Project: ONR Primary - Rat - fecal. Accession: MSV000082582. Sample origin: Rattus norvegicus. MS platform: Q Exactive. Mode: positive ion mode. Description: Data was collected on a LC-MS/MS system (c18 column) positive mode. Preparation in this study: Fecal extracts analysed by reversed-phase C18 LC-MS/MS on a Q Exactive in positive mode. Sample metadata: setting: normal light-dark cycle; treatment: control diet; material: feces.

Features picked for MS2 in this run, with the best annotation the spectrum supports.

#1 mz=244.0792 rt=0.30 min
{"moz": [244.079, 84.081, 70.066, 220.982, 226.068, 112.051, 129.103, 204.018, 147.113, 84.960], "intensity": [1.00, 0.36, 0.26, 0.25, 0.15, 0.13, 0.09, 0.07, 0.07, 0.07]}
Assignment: Likely formula C8H15NO6 ([M+Na]+, ion C8H15NNaO6+). Class: Organooxygen compounds. (p = 0.93).
Annotated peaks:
- m/z 244.079 C8H15NNaO6+ precursor
- m/z 84.081 C5H10N+
- m/z 70.066 C4H8N+
Ranked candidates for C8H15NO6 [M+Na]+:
- CN(C=O)C1C(O)OC(CO)C(O)C1O, p=23%
- N-acetylglucosamine, CC(=O)NC1C(O)OC(CO)C(O)C1O, p=8%
- N-Acetyl-D-Mannosamine, CC(=O)NC(C=O)C(O)C(O)C(O)CO, p=4%
- other, p=65%

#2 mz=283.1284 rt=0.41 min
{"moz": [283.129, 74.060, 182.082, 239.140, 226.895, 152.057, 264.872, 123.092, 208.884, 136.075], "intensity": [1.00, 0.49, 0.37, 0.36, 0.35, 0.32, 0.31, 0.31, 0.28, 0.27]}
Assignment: Likely formula C13H18N2O5 ([M+H]+, ion C13H19N2O5+). (p = 0.92).
Annotated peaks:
- m/z 283.129 C13H19N2O5+ precursor
- m/z 239.140 C12H19N2O3+ loss of CO2
- m/z 182.082 C9H12NO3+
- m/z 136.075 C8H10NO+
- m/z 123.092 C7H11N2+
- m/z 74.060 C3H8NO+
Ranked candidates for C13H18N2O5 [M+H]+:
- Thr-Tyr, CC(O)C(N)C(=O)NC(Cc1ccc(O)cc1)C(=O)O, p=39%
- COCC(N)C(=O)NC(Cc1ccc(O)cc1)C(=O)O, p=3%
- other, p=58%

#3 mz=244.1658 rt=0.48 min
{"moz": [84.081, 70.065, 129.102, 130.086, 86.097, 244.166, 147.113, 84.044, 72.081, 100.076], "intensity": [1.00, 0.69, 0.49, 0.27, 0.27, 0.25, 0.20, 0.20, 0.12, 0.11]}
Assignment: Likely formula C11H21N3O3 ([M+H]+, ion C11H22N3O3+). Class: Carboxylic acids and derivatives. (p = 0.87).
Annotated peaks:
- m/z 244.166 C11H22N3O3+ precursor
- m/z 147.113 C6H15N2O2+ loss of C5H7NO
- m/z 130.086 C6H12NO2+
- m/z 129.102 C6H13N2O+
- m/z 100.076 C5H10NO+
- m/z 86.097 C5H12N+
- m/z 84.081 C5H10N+
- m/z 84.044 C4H6NO+
- m/z 72.081 C4H10N+
- m/z 70.065 C4H8N+

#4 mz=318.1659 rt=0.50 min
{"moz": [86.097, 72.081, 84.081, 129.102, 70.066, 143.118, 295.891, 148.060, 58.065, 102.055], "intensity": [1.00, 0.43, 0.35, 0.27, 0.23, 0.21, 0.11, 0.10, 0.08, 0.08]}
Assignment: Likely formula C13H23N3O6 ([M+H]+, ion C13H24N3O6+). Class: Polypeptides. (p = 0.97).
Annotated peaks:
- m/z 148.060 C5H10NO4+
- m/z 143.118 C7H15N2O+
- m/z 129.102 C6H13N2O+
- m/z 102.055 C4H8NO2+
- m/z 86.097 C5H12N+
- m/z 84.081 C5H10N+
- m/z 72.081 C4H10N+
- m/z 70.066 C4H8N+
- m/z 58.065 C3H8N+

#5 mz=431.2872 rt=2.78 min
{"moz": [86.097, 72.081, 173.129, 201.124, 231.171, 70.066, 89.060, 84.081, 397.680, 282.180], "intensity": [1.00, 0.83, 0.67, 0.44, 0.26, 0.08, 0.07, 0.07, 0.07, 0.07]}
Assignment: Likely formula C20H38N4O6 ([M+H]+, ion C20H39N4O6+). (p = 0.97).
Annotated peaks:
- m/z 231.171 C11H23N2O3+
- m/z 201.124 C9H17N2O3+
- m/z 173.129 C8H17N2O2+
- m/z 89.060 C4H9O2+
- m/z 86.097 C5H12N+
- m/z 84.081 C5H10N+
- m/z 72.081 C4H10N+
- m/z 70.066 C4H8N+

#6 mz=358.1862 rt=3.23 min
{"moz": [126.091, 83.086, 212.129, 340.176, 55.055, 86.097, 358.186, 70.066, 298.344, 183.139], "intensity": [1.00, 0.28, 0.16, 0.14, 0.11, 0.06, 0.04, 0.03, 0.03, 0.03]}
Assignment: The ion is best explained as C17H28NO7+.
Annotated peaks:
- m/z 358.186 C17H28NO7+ precursor
- m/z 340.176 C17H26NO6+ loss of H2O
- m/z 212.129 C11H18NO3+
- m/z 126.091 C7H12NO+
- m/z 86.097 C5H12N+
- m/z 83.086 C6H11+
- m/z 55.055 C4H7+

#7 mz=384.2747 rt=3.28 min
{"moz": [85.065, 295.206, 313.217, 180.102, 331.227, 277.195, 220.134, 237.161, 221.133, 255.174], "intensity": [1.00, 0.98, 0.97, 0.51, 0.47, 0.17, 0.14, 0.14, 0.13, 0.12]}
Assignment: The ion is C21H38NO5+. (p = 0.91).
Annotated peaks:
- m/z 331.227 C21H31O3+ loss of 2 H2O + NH3
- m/z 313.217 C21H29O2+ loss of H9NO3
- m/z 295.206 C21H27O+ loss of H11NO4
- m/z 255.174 C18H23O+
- m/z 180.102 C10H14NO2+
- m/z 85.065 C5H9O+

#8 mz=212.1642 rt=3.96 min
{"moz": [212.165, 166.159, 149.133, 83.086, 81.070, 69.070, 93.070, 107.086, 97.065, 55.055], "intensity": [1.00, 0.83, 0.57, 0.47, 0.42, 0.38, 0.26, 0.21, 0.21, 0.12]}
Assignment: The ion is C12H22NO2+. (p = 1.00).
Annotated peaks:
- m/z 212.165 C12H22NO2+ precursor
- m/z 166.159 C11H20N+ loss of CH2O2
- m/z 149.133 C11H17+ loss of CH5NO2
- m/z 107.086 C8H11+
- m/z 97.065 C6H9O+
- m/z 93.070 C7H9+
- m/z 83.086 C6H11+
- m/z 81.070 C6H9+
- m/z 69.070 C5H9+
- m/z 55.055 C4H7+

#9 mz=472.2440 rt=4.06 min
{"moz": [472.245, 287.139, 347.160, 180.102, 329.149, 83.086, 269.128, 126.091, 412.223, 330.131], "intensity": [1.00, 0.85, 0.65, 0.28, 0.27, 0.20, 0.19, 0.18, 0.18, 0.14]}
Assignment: Likely formula C25H33N3O6 ([M+H]+, ion C25H34N3O6+). (p = 0.92).
Annotated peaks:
- m/z 472.245 C25H34N3O6+ precursor
- m/z 412.223 C23H30N3O4+ loss of C2H4O2
- m/z 347.160 C18H23N2O5+
- m/z 329.149 C18H21N2O4+
- m/z 287.139 C16H19N2O3+
- m/z 269.128 C16H17N2O2+
- m/z 180.102 C10H14NO2+
- m/z 126.091 C7H12NO+
- m/z 83.086 C6H11+

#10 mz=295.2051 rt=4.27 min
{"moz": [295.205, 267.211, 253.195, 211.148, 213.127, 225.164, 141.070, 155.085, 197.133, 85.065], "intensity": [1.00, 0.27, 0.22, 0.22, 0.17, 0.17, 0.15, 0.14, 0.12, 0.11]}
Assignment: The ion is C21H27O+. (p = 0.92).
Annotated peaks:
- m/z 295.205 C21H27O+ precursor
- m/z 267.211 C20H27+ loss of CO
- m/z 253.195 C19H25+ loss of C2H2O
- m/z 225.164 C17H21+ loss of C4H6O
- m/z 213.127 C15H17O+ loss of C6H10
- m/z 211.148 C16H19+ loss of C5H8O
- m/z 197.133 C15H17+ loss of C6H10O
- m/z 155.085 C12H11+
- m/z 141.070 C11H9+
- m/z 85.065 C5H9O+

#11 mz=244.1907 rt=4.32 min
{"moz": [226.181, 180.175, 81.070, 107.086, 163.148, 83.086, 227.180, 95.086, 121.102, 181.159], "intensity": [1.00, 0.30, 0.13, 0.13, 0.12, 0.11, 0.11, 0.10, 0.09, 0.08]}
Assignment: Likely formula C13H25NO3 ([M+H]+, ion C13H26NO3+). (p = 0.94).
Annotated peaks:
- m/z 226.181 C13H24NO2+ loss of H2O
- m/z 181.159 C12H21O+ loss of CH5NO2
- m/z 180.175 C12H22N+ loss of CH2O2 + H2O
- m/z 163.148 C12H19+ loss of CH7NO3
- m/z 121.102 C9H13+
- m/z 107.086 C8H11+
- m/z 95.086 C7H11+
- m/z 83.086 C6H11+
- m/z 81.070 C6H9+
Ranked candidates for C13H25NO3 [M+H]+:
- 13-amino-13-oxotridecanoic acid, NC(=O)CCCCCCCCCCCC(=O)O (in silico), p=21%
- other, p=79%

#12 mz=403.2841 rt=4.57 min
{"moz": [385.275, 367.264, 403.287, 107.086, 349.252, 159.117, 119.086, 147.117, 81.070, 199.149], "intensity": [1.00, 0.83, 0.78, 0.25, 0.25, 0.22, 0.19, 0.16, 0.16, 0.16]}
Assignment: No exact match. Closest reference: Alfaxalone, CC(=O)C1CCC2C3CCC4CC(O)CCC4(C)C3C(=O)CC12C ([M+H]+ 333.2424), shifted by +70.0419 (+C4H6O). Formula C25H38O4, [M+H]+. The scaffold is a hypothesis.
Annotated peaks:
- m/z 403.287 C25H39O4+ precursor
- m/z 385.275 C25H37O3+ loss of H2O
- m/z 367.264 C25H35O2+ loss of 2 H2O
- m/z 349.252 C25H33O+ loss of 3 H2O
- m/z 199.149 C15H19+
- m/z 159.117 C12H15+
- m/z 147.117 C11H15+
- m/z 119.086 C9H11+
- m/z 107.086 C8H11+
- m/z 81.070 C6H9+

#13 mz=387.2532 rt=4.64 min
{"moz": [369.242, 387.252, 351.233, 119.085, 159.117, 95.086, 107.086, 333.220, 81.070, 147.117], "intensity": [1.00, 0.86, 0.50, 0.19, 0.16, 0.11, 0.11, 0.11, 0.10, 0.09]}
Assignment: Level 3: related to the [M+H]+ ion of Carda-5,20(22)-dienolide, 3,14-dihydroxy-, (3beta,9xi)-, CC12CCC(O)CC1=CCC1C2CCC2(C)C(C3=CC(=O)OC3)CCC12O, with +CH2 (+14.0157 Da). Likely C24H34O4, observed as [M+H]+. The scaffold is a hypothesis.
Annotated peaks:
- m/z 387.252 C24H35O4+ precursor
- m/z 369.242 C24H33O3+ loss of H2O
- m/z 351.233 C24H31O2+ loss of 2 H2O
- m/z 333.220 C24H29O+ loss of 3 H2O
- m/z 159.117 C12H15+
- m/z 147.117 C11H15+
- m/z 119.085 C9H11+
- m/z 107.086 C8H11+
- m/z 95.086 C7H11+
- m/z 81.070 C6H9+

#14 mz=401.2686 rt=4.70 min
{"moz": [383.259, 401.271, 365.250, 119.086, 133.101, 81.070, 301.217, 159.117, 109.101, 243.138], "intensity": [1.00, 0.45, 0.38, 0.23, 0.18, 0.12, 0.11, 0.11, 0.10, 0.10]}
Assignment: The ion is C25H37O4+. (p = 0.99).
Annotated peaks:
- m/z 401.271 C25H37O4+ precursor
- m/z 383.259 C25H35O3+ loss of H2O
- m/z 301.217 C20H29O2+
- m/z 243.138 C16H19O2+
- m/z 159.117 C12H15+
- m/z 133.101 C10H13+
- m/z 119.086 C9H11+
- m/z 109.101 C8H13+
- m/z 81.070 C6H9+

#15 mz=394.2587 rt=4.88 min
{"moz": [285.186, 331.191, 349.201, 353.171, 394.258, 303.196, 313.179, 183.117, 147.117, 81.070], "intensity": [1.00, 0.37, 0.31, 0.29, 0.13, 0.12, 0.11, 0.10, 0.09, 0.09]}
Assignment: Likely formula C22H32O5 ([M+NH4]+, ion C22H36NO5+). (p = 0.96).
Annotated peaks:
- m/z 394.258 C22H36NO5+ precursor
- m/z 349.201 C20H29O5+ loss of C2H7N
- m/z 331.191 C20H27O4+ loss of C2H9NO
- m/z 313.179 C20H25O3+ loss of C2H11NO2
- m/z 303.196 C19H27O3+ loss of C3H9NO2
- m/z 285.186 C19H25O2+
- m/z 183.117 C14H15+
- m/z 147.117 C11H15+
- m/z 81.070 C6H9+
Ranked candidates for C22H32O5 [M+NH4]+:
- CCOC1C=C(CCC2(C)C(C)CCC3(C)C(C(=O)O)=CCCC32)C(=O)O1, p=7%
- CCOC1OC(=O)C2=C1C1(C)CCC3C(C)(C(=O)O)CCCC3(C)C1CC2 (in silico), p=4%
- CCOC12CC3C(CCC4C(C)(C(=O)O)CCCC34C)C(C)C1=CC(=O)O2 (in silico), p=3%
- other, p=86%

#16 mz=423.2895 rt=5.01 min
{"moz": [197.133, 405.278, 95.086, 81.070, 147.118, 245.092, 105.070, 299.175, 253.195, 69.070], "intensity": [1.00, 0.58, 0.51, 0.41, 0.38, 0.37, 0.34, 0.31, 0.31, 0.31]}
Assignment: The ion is C28H39O3+. (p = 0.94).
Annotated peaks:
- m/z 405.278 C28H37O2+ loss of H2O
- m/z 253.195 C19H25+
- m/z 197.133 C15H17+
- m/z 147.118 C11H15+
- m/z 105.070 C8H9+
- m/z 95.086 C7H11+
- m/z 81.070 C6H9+
- m/z 69.070 C5H9+

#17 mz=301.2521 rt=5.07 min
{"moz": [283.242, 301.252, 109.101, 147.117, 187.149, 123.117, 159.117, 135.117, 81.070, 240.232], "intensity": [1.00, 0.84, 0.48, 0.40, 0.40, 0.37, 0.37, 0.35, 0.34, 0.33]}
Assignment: The ion is C21H33O+. (p = 1.00).
Annotated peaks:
- m/z 301.252 C21H33O+ precursor
- m/z 283.242 C21H31+ loss of H2O
- m/z 187.149 C14H19+
- m/z 159.117 C12H15+
- m/z 147.117 C11H15+
- m/z 135.117 C10H15+
- m/z 123.117 C9H15+
- m/z 109.101 C8H13+
- m/z 81.070 C6H9+

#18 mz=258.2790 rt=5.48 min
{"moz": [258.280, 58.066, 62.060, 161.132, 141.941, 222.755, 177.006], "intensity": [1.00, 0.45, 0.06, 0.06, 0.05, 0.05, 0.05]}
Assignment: The ion is C16H36NO+. (p = 0.96).
Annotated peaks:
- m/z 258.280 C16H36NO+ precursor
- m/z 62.060 C2H8NO+
- m/z 58.066 C3H8N+

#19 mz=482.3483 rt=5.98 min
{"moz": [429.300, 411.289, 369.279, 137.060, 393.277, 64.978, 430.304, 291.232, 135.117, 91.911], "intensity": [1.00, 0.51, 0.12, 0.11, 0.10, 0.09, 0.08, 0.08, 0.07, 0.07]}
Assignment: Likely formula C27H44O6 ([M+NH4]+, ion C27H48NO6+). Class: Steroids and steroid derivatives. (p = 0.92).
Annotated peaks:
- m/z 429.300 C27H41O4+ loss of 2 H2O + NH3
- m/z 411.289 C27H39O3+ loss of H9NO3
- m/z 369.279 C25H37O2+
- m/z 291.232 C19H31O2+
- m/z 137.060 C8H9O2+
- m/z 135.117 C10H15+
Ranked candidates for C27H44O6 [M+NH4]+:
- Ecdysone, CC(C(O)CCC(C)(C)O)C1CCC2(O)C3=CC(=O)C4CC(O)C(O)CC4(C)C3CCC12C, p=13%
- CC(=CCCC(C)C1CCC2C3C(O)C(O)C4CC(O)CCC4(C)C3CC(O)C12C)C(=O)O, p=4%
- CC(CCCC(C)C1CCC2C3C(CCC12C)C1(C)CCC(O)(O)CC1=CC3(O)O)C(=O)O, p=3%
- other, p=80%

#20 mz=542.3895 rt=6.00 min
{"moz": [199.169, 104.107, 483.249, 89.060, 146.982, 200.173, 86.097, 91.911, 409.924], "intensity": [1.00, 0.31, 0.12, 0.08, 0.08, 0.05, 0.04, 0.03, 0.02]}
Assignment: The ion is C26H56NO10+. (p = 0.96).
Annotated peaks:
- m/z 199.169 C12H23O2+
- m/z 89.060 C4H9O2+

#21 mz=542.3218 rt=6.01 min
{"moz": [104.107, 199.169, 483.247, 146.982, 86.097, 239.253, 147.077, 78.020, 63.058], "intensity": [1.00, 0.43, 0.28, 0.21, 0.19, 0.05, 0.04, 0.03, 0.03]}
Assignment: Likely formula C26H50NO7P ([M+Na]+, ion C26H50NNaO7P+). Class: Glycerophospholipids. (p = 0.96).
Annotated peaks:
- m/z 483.247 C23H41NaO7P+ loss of C3H9N
- m/z 199.169 C12H23O2+
- m/z 146.982 C2H5NaO4P+
- m/z 104.107 C5H14NO+
- m/z 86.097 C5H12N+

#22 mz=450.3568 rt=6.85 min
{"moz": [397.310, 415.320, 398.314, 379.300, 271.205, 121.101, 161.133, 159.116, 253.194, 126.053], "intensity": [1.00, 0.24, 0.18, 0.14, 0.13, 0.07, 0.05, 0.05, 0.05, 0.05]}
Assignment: Likely formula C27H44O4 ([M+NH4]+, ion C27H48NO4+). (p = 0.98).
Annotated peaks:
- m/z 415.320 C27H43O3+ loss of H2O + NH3
- m/z 397.310 C27H41O2+ loss of 2 H2O + NH3
- m/z 379.300 C27H39O+ loss of H9NO3
- m/z 161.133 C12H17+
- m/z 159.116 C12H15+
- m/z 121.101 C9H13+
Ranked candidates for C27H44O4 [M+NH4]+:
- 3beta,7alpha-Dihydroxy-5-cholestenoate, CC(CCCC(C)C1CCC2C3C(O)C=C4CC(O)CCC4(C)C3CCC12C)C(=O)O, p=24%
- CC12CCC3C(C(CCCCCCCC(=O)O)CC4CC(=O)CCC43C)C1CCC2O, p=5%
- other, p=71%

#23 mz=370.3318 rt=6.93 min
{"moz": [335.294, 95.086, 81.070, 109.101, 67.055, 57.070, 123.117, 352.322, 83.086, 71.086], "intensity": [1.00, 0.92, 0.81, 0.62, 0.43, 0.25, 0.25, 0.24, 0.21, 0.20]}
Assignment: Likely formula C22H43NO3 ([M+H]+, ion C22H44NO3+). (p = 0.79).
Annotated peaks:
- m/z 352.322 C22H42NO2+ loss of H2O
- m/z 335.294 C22H39O2+ loss of H2O + NH3
- m/z 123.117 C9H15+
- m/z 109.101 C8H13+
- m/z 95.086 C7H11+
- m/z 83.086 C6H11+
- m/z 81.070 C6H9+
- m/z 71.086 C5H11+
- m/z 67.055 C5H7+
- m/z 57.070 C4H9+

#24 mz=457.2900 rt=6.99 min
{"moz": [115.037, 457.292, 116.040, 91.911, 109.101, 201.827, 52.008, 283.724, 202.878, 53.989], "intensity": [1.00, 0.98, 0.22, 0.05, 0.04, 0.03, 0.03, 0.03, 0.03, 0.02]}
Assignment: Unassigned.

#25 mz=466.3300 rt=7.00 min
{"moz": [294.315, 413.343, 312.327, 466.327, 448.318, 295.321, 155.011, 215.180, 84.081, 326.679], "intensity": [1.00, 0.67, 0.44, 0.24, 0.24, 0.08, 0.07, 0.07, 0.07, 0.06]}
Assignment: Likely formula C23H48NO6P ([M+H]+, ion C23H49NO6P+). (p = 0.92).
Annotated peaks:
- m/z 466.327 C23H49NO6P+ precursor
- m/z 448.318 C23H47NO5P+ loss of H2O
- m/z 312.327 C20H42NO+
- m/z 294.315 C20H40N+
- m/z 215.180 C16H23+
- m/z 155.011 C3H8O5P+
- m/z 84.081 C5H10N+
Ranked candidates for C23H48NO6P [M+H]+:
- CCCCCCCCC=CCCCCCCCCNCCOP(=O)(O)OCC(O)CO (in silico), p=15%
- other, p=85%

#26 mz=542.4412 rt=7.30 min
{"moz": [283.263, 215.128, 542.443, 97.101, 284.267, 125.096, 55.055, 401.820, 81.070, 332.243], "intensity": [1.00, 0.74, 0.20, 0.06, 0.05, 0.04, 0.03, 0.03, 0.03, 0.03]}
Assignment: Ion formula probably C31H60NO6+. (p = 0.67).
Annotated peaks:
- m/z 542.443 C31H60NO6+ precursor
- m/z 283.263 C18H35O2+
- m/z 215.128 C11H19O4+
- m/z 125.096 C8H13O+
- m/z 97.101 C7H13+

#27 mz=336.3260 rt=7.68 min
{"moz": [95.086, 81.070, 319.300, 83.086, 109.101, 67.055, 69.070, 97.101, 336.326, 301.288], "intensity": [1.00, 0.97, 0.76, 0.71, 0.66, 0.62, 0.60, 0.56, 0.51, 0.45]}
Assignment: The ion is C22H42NO+. (p = 0.99).
Annotated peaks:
- m/z 336.326 C22H42NO+ precursor
- m/z 319.300 C22H39O+ loss of NH3
- m/z 301.288 C22H37+ loss of H2O + NH3
- m/z 109.101 C8H13+
- m/z 97.101 C7H13+
- m/z 95.086 C7H11+
- m/z 83.086 C6H11+
- m/z 81.070 C6H9+
- m/z 69.070 C5H9+
- m/z 67.055 C5H7+

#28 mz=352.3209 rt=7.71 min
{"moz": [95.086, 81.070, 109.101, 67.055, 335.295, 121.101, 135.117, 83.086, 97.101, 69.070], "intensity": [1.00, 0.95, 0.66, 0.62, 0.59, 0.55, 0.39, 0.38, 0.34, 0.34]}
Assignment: Likely formula C22H38O2 ([M+NH4]+, ion C22H42NO2+). (p = 0.90).
Annotated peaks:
- m/z 335.295 C22H39O2+ loss of NH3
- m/z 135.117 C10H15+
- m/z 121.101 C9H13+
- m/z 109.101 C8H13+
- m/z 97.101 C7H13+
- m/z 95.086 C7H11+
- m/z 83.086 C6H11+
- m/z 81.070 C6H9+
- m/z 69.070 C5H9+
- m/z 67.055 C5H7+

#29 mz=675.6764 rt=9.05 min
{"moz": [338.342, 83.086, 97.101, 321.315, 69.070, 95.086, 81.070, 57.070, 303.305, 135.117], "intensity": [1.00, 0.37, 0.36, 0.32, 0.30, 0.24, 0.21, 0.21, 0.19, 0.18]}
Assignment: The ion is C44H87N2O2+. (p = 0.99).
Annotated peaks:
- m/z 338.342 C22H44NO+
- m/z 321.315 C22H41O+
- m/z 303.305 C22H39+
- m/z 135.117 C10H15+
- m/z 97.101 C7H13+
- m/z 95.086 C7H11+
- m/z 83.086 C6H11+
- m/z 81.070 C6H9+
- m/z 69.070 C5H9+
- m/z 57.070 C4H9+

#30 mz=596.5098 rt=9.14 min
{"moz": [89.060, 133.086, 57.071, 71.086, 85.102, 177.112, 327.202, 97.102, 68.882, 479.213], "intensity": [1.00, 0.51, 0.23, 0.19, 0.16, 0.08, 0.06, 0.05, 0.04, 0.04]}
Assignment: Likely formula C32H66O8 ([M+NH4]+, ion C32H70NO8+). (p = 0.95).
Annotated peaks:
- m/z 327.202 C14H31O8+
- m/z 97.102 C7H13+
- m/z 85.102 C6H13+
- m/z 71.086 C5H11+
- m/z 57.071 C4H9+
Ranked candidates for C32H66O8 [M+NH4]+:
- CCCCCCCCCCCCCCCCCCOCCOCCOCCOCCOCCOCCOCCO, p=51%
- other, p=49%
